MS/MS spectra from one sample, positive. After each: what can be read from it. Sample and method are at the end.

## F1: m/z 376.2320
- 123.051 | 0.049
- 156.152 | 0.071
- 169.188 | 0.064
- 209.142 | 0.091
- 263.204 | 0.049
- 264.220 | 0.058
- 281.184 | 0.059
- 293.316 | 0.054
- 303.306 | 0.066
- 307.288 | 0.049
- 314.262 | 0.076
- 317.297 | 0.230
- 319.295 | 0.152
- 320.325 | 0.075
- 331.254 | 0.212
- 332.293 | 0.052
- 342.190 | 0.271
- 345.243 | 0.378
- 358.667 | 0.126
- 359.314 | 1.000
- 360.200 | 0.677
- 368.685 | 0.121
No confident match or formula. Eluted at 5.0 min.

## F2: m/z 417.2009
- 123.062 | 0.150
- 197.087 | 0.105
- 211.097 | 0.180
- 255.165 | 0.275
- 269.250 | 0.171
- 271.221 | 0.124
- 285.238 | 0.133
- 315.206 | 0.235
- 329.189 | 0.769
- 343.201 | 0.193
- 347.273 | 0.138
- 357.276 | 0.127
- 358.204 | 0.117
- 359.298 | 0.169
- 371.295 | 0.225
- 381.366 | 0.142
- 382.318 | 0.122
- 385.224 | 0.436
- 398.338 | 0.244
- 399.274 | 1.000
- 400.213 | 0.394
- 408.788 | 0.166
Unknown. Eluted at 5.2 min.

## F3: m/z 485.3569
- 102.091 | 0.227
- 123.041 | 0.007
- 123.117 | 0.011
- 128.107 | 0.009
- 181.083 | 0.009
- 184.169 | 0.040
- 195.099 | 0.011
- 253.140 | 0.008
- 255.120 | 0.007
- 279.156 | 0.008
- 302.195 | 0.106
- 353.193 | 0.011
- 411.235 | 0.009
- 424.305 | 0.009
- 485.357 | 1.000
Ion C26H49N2O6+, likely [M+H]+ of C26H48N2O6; structure open. Estimated probability 0.95. Eluted at 5.4 min.
Peak formulas, by exact mass: m/z 102.091 C5H12NO+; m/z 123.117 C9H15+; m/z 128.107 C7H14NO+; m/z 184.169 C11H22NO+; m/z 302.195 C15H28NO5+; m/z 485.357 C26H49N2O6+ precursor
Structure candidates for C26H48N2O6 [M+H]+, most likely first: CC1(C)CC(OC(=O)CCC(=O)OC2CC(C)(C)N(CCO)C(C)(C)C2)CC(C)(C)N1CCO, p=49%; CCON1C(C)(C)CC(OC(=O)CCC(=O)OC2CC(C)(C)N(OCC)C(C)(C)C2)CC1(C)C, p=8%; not listed, p=43%

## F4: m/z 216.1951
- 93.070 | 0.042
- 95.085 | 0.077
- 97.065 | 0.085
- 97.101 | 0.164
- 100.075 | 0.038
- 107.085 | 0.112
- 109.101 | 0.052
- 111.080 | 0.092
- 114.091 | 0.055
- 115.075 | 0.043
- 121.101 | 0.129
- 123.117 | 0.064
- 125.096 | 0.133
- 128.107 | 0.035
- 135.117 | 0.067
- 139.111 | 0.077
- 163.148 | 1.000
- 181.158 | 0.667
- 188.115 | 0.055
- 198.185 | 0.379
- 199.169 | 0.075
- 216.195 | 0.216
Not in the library, but it fragments like 3-hydroxylauric acid (CCCCCCCCCC(O)CC(=O)O) offset by -0.9840 = +HN -O. Likely C12H25NO2, observed as [M+H]+. Probably O replaced by NH (such as acid to amide); the site is not known. The scaffold is a hypothesis. Eluted at 5.5 min.
Peak formulas, by exact mass: m/z 93.070 C7H9+; m/z 95.085 C7H11+; m/z 97.065 C6H9O+; m/z 97.101 C7H13+; m/z 100.075 C5H10NO+; m/z 107.085 C8H11+; m/z 109.101 C8H13+; m/z 111.080 C7H11O+; m/z 114.091 C6H12NO+; m/z 115.075 C6H11O2+; m/z 121.101 C9H13+ (loss of C3H13NO2); m/z 123.117 C9H15+ (loss of C3H11NO2); m/z 128.107 C7H14NO+ (loss of C5H12O); m/z 135.117 C10H15+ (loss of C2H11NO2); m/z 139.111 C9H15O+ (loss of C3H11NO); m/z 163.148 C12H19+ (loss of 2 H2O + NH3); m/z 181.158 C12H21O+ (loss of H2O + NH3); m/z 198.185 C12H24NO+ (loss of H2O); m/z 199.169 C12H23O2+ (loss of NH3); m/z 216.195 C12H26NO2+ precursor

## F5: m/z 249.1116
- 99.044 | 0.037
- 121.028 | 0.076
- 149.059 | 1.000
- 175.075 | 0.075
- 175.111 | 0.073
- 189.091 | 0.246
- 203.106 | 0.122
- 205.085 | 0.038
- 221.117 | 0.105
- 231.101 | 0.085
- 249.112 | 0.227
Composition C14H17O4+; not identified further. Estimated probability 1.00. Eluted at 5.6 min.
Peak formulas, by exact mass: m/z 121.028 C7H5O2+; m/z 149.059 C9H9O2+; m/z 175.075 C11H11O2+ (loss of C3H6O2); m/z 175.111 C12H15O+ (loss of C2H2O3); m/z 189.091 C12H13O2+ (loss of C2H4O2); m/z 203.106 C13H15O2+ (loss of CH2O2); m/z 221.117 C13H17O3+ (loss of CO); m/z 231.101 C14H15O3+ (loss of H2O); m/z 249.112 C14H17O4+ precursor

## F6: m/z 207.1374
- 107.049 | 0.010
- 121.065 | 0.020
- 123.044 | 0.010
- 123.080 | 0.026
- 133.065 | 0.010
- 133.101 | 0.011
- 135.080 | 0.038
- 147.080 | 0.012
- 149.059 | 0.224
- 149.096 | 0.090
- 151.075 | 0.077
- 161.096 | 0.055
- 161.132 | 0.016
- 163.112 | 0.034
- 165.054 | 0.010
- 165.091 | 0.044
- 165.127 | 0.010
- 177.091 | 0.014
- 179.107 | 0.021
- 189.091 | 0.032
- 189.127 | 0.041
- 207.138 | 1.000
Composition C13H19O2+; not identified further. Estimated probability 1.00. Eluted at 5.8 min.
Peak formulas, by exact mass: m/z 107.049 C7H7O+; m/z 121.065 C8H9O+ (loss of C5H10O); m/z 123.044 C7H7O2+ (loss of C6H12); m/z 123.080 C8H11O+ (loss of C5H8O); m/z 133.065 C9H9O+ (loss of C4H10O); m/z 133.101 C10H13+ (loss of C3H6O2); m/z 135.080 C9H11O+ (loss of C4H8O); m/z 147.080 C10H11O+ (loss of C3H8O); m/z 149.059 C9H9O2+ (loss of C4H10); m/z 149.096 C10H13O+ (loss of C3H6O); m/z 151.075 C9H11O2+ (loss of C4H8); m/z 161.096 C11H13O+ (loss of C2H6O); m/z 161.132 C12H17+ (loss of CH2O2); m/z 163.112 C11H15O+ (loss of C2H4O); m/z 165.091 C10H13O2+ (loss of C3H6); m/z 165.127 C11H17O+ (loss of C2H2O); m/z 177.091 C11H13O2+ (loss of C2H6); m/z 179.107 C11H15O2+ (loss of C2H4); m/z 189.127 C13H17O+ (loss of H2O); m/z 207.138 C13H19O2+ precursor

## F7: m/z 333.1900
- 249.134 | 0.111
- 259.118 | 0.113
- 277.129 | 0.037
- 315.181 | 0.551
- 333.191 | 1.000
Ion C17H25N4O3+, likely [M+H]+ of C17H24N4O3; structure open. Estimated probability 0.99. Eluted at 6.1 min.
Peak formulas, by exact mass: m/z 249.134 C12H17N4O2+ (loss of C5H8O); m/z 259.118 C13H15N4O2+ (loss of C4H10O); m/z 277.129 C13H17N4O3+ (loss of C4H8); m/z 315.181 C17H23N4O2+ (loss of H2O); m/z 333.191 C17H25N4O3+ precursor
Structure candidates for C17H24N4O3 [M+H]+, most likely first: CN(C)c1cc2c(cc1NC(=O)C(C)(C)C)n(C)c(=O)c(=O)n2C, p=13%; CC(C)c1cnc2c(c1NC(=O)C(C)(C)C)c(=O)n(C)c(=O)n2C, p=7%; CCCc1cnc2c(c1NC(=O)C(C)(C)C)c(=O)n(C)c(=O)n2C, p=5%; not listed, p=75%

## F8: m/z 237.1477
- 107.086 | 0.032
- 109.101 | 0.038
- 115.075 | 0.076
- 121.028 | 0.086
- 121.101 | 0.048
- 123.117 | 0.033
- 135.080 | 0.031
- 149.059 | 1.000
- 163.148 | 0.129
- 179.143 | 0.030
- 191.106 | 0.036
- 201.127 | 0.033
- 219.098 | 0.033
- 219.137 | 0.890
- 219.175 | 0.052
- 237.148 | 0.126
Composition C14H21O3+; not identified further. Class: Organooxygen compounds. Estimated probability 1.00. Eluted at 6.2 min.
Peak formulas, by exact mass: m/z 115.075 C6H11O2+; m/z 121.028 C7H5O2+; m/z 121.101 C9H13+; m/z 149.059 C9H9O2+ (loss of C5H12O); m/z 163.148 C12H19+ (loss of C2H2O3); m/z 219.137 C14H19O2+ (loss of H2O); m/z 237.148 C14H21O3+ precursor

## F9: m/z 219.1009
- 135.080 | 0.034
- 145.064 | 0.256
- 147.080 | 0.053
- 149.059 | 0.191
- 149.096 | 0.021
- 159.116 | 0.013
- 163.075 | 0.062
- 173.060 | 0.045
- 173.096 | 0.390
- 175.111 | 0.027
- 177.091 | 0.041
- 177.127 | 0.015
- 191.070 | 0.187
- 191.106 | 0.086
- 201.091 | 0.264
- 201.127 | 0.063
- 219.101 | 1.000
Composition C13H15O3+; not identified further. Estimated probability 1.00. Eluted at 6.3 min.
Peak formulas, by exact mass: m/z 135.080 C9H11O+ (loss of C4H4O2); m/z 145.064 C10H9O+ (loss of C3H6O2); m/z 147.080 C10H11O+ (loss of C3H4O2); m/z 149.059 C9H9O2+ (loss of C4H6O); m/z 149.096 C10H13O+ (loss of C3H2O2); m/z 163.075 C10H11O2+ (loss of C3H4O); m/z 173.060 C11H9O2+ (loss of C2H6O); m/z 173.096 C12H13O+ (loss of CH2O2); m/z 175.111 C12H15O+ (loss of CO2); m/z 177.091 C11H13O2+ (loss of C2H2O); m/z 191.070 C11H11O3+ (loss of C2H4); m/z 191.106 C12H15O2+ (loss of CO); m/z 201.091 C13H13O2+ (loss of H2O); m/z 219.101 C13H15O3+ precursor

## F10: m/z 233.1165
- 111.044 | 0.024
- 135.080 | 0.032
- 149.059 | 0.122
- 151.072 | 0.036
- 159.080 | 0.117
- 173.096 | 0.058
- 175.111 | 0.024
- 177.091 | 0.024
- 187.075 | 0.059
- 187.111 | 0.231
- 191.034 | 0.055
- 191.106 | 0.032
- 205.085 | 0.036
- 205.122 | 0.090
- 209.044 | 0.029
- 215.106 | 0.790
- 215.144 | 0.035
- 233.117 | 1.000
Composition C14H17O3+; not identified further. Estimated probability 0.99. Eluted at 6.7 min.
Peak formulas, by exact mass: m/z 135.080 C9H11O+ (loss of C5H6O2); m/z 149.059 C9H9O2+ (loss of C5H8O); m/z 159.080 C11H11O+ (loss of C3H6O2); m/z 173.096 C12H13O+ (loss of C2H4O2); m/z 187.075 C12H11O2+ (loss of C2H6O); m/z 187.111 C13H15O+ (loss of CH2O2); m/z 191.106 C12H15O2+ (loss of C2H2O); m/z 205.085 C12H13O3+ (loss of C2H4); m/z 205.122 C13H17O2+ (loss of CO); m/z 215.106 C14H15O2+ (loss of H2O); m/z 233.117 C14H17O3+ precursor

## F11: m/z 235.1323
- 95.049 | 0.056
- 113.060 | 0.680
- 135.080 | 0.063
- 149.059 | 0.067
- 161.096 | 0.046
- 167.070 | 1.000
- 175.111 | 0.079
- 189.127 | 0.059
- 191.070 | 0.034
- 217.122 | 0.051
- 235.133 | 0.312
Composition C14H19O3+; not identified further. Estimated probability 0.99. Eluted at 7.0 min.
Peak formulas, by exact mass: m/z 95.049 C6H7O+; m/z 113.060 C6H9O2+; m/z 135.080 C9H11O+; m/z 149.059 C9H9O2+ (loss of C5H10O); m/z 161.096 C11H13O+ (loss of C3H6O2); m/z 167.070 C9H11O3+ (loss of C5H8); m/z 175.111 C12H15O+ (loss of C2H4O2); m/z 189.127 C13H17O+ (loss of CH2O2); m/z 217.122 C14H17O2+ (loss of H2O); m/z 235.133 C14H19O3+ precursor

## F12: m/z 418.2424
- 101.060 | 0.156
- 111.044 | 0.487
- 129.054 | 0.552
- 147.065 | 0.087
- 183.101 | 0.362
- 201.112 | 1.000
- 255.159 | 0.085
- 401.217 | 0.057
Level 3: C20H32O8 | [M+NH4]+ | (AA-BD)2 cylic or isomer | O=C1CCCCC(=O)OCCCCOC(=O)CCCCC(=O)OCCCCO1. Eluted at 7.1 min.
Peak formulas, by exact mass: m/z 101.060 C5H9O2+; m/z 111.044 C6H7O2+; m/z 129.054 C6H9O3+; m/z 147.065 C6H11O4+; m/z 183.101 C10H15O3+; m/z 201.112 C10H17O4+; m/z 255.159 C14H23O4+; m/z 401.217 C20H33O8+ (loss of NH3)

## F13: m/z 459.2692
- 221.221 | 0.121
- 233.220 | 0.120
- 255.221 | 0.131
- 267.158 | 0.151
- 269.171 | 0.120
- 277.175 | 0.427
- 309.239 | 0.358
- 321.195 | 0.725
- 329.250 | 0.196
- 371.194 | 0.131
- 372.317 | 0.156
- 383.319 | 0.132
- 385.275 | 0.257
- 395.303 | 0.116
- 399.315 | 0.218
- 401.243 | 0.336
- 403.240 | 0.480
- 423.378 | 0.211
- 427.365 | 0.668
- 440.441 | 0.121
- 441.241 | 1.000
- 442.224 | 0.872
Unknown. Eluted at 7.2 min.

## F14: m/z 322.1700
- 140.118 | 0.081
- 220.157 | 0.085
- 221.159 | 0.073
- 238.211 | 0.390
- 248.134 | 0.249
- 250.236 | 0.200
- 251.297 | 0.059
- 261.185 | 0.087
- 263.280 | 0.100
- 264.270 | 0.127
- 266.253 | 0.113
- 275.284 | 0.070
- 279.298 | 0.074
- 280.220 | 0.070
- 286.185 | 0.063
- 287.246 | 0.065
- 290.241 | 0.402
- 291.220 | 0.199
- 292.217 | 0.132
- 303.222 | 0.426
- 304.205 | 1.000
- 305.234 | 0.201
Not annotated. Eluted at 8.2 min.

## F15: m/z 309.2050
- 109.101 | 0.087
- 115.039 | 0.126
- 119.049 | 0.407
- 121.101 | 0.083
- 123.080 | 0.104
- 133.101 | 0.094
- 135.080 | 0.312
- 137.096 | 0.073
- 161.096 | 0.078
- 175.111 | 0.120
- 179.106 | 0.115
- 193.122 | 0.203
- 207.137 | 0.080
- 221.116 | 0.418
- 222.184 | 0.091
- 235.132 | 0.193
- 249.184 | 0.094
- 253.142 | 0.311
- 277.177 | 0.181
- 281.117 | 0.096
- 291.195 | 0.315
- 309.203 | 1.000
Tentative composition C18H29O4+. Estimated probability 0.79. Eluted at 8.9 min.
Peak formulas, by exact mass: m/z 109.101 C8H13+; m/z 115.039 C5H7O3+; m/z 119.049 C8H7O+; m/z 121.101 C9H13+; m/z 123.080 C8H11O+; m/z 133.101 C10H13+; m/z 135.080 C9H11O+; m/z 137.096 C9H13O+; m/z 161.096 C11H13O+; m/z 175.111 C12H15O+; m/z 179.106 C11H15O2+; m/z 193.122 C12H17O2+; m/z 207.137 C13H19O2+; m/z 221.116 C13H17O3+ (loss of C5H12O); m/z 235.132 C14H19O3+ (loss of C4H10O); m/z 249.184 C16H25O2+ (loss of C2H4O2); m/z 253.142 C14H21O4+ (loss of C4H8); m/z 291.195 C18H27O3+ (loss of H2O); m/z 309.203 C18H29O4+ precursor

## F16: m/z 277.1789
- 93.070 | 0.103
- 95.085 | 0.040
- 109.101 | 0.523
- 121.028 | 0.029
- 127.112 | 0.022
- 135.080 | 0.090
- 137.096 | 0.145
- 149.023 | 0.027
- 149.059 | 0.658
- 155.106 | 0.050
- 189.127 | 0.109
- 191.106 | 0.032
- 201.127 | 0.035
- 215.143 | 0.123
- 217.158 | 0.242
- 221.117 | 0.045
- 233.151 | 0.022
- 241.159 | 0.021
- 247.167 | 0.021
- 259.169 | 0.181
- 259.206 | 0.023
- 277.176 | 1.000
No confident match or formula. Eluted at 9.0 min.

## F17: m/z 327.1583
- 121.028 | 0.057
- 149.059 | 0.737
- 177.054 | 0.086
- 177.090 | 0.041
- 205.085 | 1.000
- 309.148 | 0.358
Ion C20H23O4+, likely [M+H]+ of C20H22O4; structure open. Class: Organooxygen compounds. Estimated probability 0.99. Eluted at 9.1 min.
Peak formulas, by exact mass: m/z 121.028 C7H5O2+; m/z 149.059 C9H9O2+; m/z 177.054 C10H9O3+; m/z 177.090 C11H13O2+; m/z 205.085 C12H13O3+; m/z 309.148 C20H21O3+ (loss of H2O)
Structure candidates for C20H22O4 [M+H]+, most likely first: CCOc1ccc(C(=O)CCC(=O)c2ccc(OCC)cc2)cc1 (in silico), p=21%; not listed, p=79%

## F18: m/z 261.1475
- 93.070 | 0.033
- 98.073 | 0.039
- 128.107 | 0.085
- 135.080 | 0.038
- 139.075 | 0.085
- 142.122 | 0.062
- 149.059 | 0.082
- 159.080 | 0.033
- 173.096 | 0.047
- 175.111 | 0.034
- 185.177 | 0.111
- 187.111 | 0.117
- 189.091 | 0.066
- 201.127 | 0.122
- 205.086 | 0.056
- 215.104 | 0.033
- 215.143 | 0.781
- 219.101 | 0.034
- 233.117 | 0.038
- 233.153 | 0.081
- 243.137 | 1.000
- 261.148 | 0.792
Ion C16H21O3+, likely [M+H]+ of C16H20O3; structure open. Estimated probability 0.86. Eluted at 9.5 min.
Peak formulas, by exact mass: m/z 139.075 C8H11O2+; m/z 149.059 C9H9O2+; m/z 173.096 C12H13O+ (loss of C4H8O2); m/z 187.111 C13H15O+ (loss of C3H6O2); m/z 189.091 C12H13O2+ (loss of C4H8O); m/z 201.127 C14H17O+ (loss of C2H4O2); m/z 205.086 C12H13O3+ (loss of C4H8); m/z 215.143 C15H19O+ (loss of CH2O2); m/z 233.153 C15H21O2+ (loss of CO); m/z 243.137 C16H19O2+ (loss of H2O); m/z 261.148 C16H21O3+ precursor

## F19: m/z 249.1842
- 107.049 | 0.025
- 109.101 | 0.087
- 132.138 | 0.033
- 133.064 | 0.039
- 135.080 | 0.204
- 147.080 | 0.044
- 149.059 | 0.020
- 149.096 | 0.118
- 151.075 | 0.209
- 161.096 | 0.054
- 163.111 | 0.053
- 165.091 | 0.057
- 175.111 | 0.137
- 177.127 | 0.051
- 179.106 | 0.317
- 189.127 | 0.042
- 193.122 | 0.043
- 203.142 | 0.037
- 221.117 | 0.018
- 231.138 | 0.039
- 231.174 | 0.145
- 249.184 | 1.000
Ion C16H25O2+, likely [M+H]+ of C16H24O2; structure open. Estimated probability 0.97. Eluted at 9.6 min.
Peak formulas, by exact mass: m/z 107.049 C7H7O+; m/z 109.101 C8H13+; m/z 133.064 C9H9O+; m/z 135.080 C9H11O+; m/z 147.080 C10H11O+; m/z 149.059 C9H9O2+; m/z 149.096 C10H13O+; m/z 151.075 C9H11O2+ (loss of C7H14); m/z 161.096 C11H13O+ (loss of C5H12O); m/z 163.111 C11H15O+ (loss of C5H10O); m/z 165.091 C10H13O2+ (loss of C6H12); m/z 175.111 C12H15O+ (loss of C4H10O); m/z 177.127 C12H17O+ (loss of C4H8O); m/z 179.106 C11H15O2+ (loss of C5H10); m/z 189.127 C13H17O+ (loss of C3H8O); m/z 193.122 C12H17O2+ (loss of C4H8); m/z 203.142 C14H19O+ (loss of C2H6O); m/z 231.174 C16H23O+ (loss of H2O); m/z 249.184 C16H25O2+ precursor

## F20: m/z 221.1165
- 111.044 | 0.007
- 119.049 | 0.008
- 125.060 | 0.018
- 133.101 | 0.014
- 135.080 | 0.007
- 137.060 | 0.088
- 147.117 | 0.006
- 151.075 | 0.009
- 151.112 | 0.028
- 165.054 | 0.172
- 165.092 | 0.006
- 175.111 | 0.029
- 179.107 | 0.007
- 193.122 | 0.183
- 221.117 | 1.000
Composition C13H17O3+; not identified further. Estimated probability 1.00. Eluted at 10.0 min.
Peak formulas, by exact mass: m/z 119.049 C8H7O+; m/z 125.060 C7H9O2+ (loss of C6H8O); m/z 133.101 C10H13+ (loss of C3H4O3); m/z 137.060 C8H9O2+ (loss of C5H8O); m/z 151.075 C9H11O2+ (loss of C4H6O); m/z 151.112 C10H15O+ (loss of C3H2O2); m/z 165.054 C9H9O3+ (loss of C4H8); m/z 175.111 C12H15O+ (loss of CH2O2); m/z 193.122 C12H17O2+ (loss of CO); m/z 221.117 C13H17O3+ precursor

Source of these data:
Sample origin: Homo sapiens
MS platform: LTQ Orbitrap Velos
Treatment: mock infection (control)
Method: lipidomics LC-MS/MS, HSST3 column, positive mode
Time: 0 h
Material: primary lung fibroblasts
Title: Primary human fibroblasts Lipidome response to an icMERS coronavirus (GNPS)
